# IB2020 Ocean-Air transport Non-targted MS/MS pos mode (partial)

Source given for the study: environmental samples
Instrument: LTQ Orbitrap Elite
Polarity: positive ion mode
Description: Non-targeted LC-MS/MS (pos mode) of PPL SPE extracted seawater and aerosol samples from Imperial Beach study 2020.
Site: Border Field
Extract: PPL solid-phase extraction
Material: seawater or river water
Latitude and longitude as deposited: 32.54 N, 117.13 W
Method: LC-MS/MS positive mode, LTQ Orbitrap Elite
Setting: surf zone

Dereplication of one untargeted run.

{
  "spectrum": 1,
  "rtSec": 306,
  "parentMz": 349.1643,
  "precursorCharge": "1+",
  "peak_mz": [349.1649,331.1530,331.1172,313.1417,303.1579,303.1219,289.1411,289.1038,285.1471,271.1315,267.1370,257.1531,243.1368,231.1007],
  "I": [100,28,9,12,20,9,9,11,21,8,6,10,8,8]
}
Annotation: C19H25O6+; most likely C19H24O6 as [M+H]+. No structure assigned.
Annotated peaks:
- 231.1007 = C14H15O3+
- 243.1368 = C16H19O2+
- 257.1531 = C17H21O2+
- 267.1370 = C18H19O2+
- 271.1315 = C17H19O3+
- 285.1471 = C18H21O3+
- 303.1219 = C17H19O5+
- 303.1579 = C18H23O4+
- 313.1417 = C19H21O4+
- 331.1530 = C19H23O5+
- 349.1649 = C19H25O6+ (precursor)

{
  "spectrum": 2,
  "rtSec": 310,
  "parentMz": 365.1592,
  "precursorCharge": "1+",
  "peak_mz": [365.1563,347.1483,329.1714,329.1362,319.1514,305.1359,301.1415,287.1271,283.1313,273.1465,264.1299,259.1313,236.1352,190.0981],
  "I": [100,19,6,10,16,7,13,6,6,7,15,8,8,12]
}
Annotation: C19H25O7+; most likely C19H24O7 as [M+H]+. No structure assigned.
Annotated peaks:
- 190.0981 = C12H14O2+•
- 259.1313 = C16H19O3+
- 273.1465 = C17H21O3+
- 283.1313 = C18H19O3+
- 287.1271 = C17H19O4+
- 301.1415 = C18H21O4+
- 329.1362 = C19H21O5+
- 347.1483 = C19H23O6+
- 365.1563 = C19H25O7+ (precursor)

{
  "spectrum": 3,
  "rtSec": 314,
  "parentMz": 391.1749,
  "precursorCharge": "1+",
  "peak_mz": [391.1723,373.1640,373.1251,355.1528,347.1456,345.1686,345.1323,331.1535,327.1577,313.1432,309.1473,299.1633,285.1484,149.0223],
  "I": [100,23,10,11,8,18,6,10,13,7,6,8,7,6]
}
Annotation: C21H27O7+; most likely C21H26O7 as [M+H]+. No structure assigned.
Candidates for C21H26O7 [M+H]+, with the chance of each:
- Salvinorin B, COC(=O)C1CC(O)C(=O)C2C1(C)CCC1C(=O)OC(c3ccoc3)CC12C 0.10
- none of these 0.90
Annotated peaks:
- 149.0223 = C8H5O3+
- 299.1633 = C19H23O3+
- 309.1473 = C20H21O3+
- 327.1577 = C20H23O4+
- 331.1535 = C19H23O5+
- 345.1323 = C19H21O6+
- 345.1686 = C20H25O5+
- 355.1528 = C21H23O5+
- 373.1640 = C21H25O6+
- 391.1723 = C21H27O7+ (precursor)
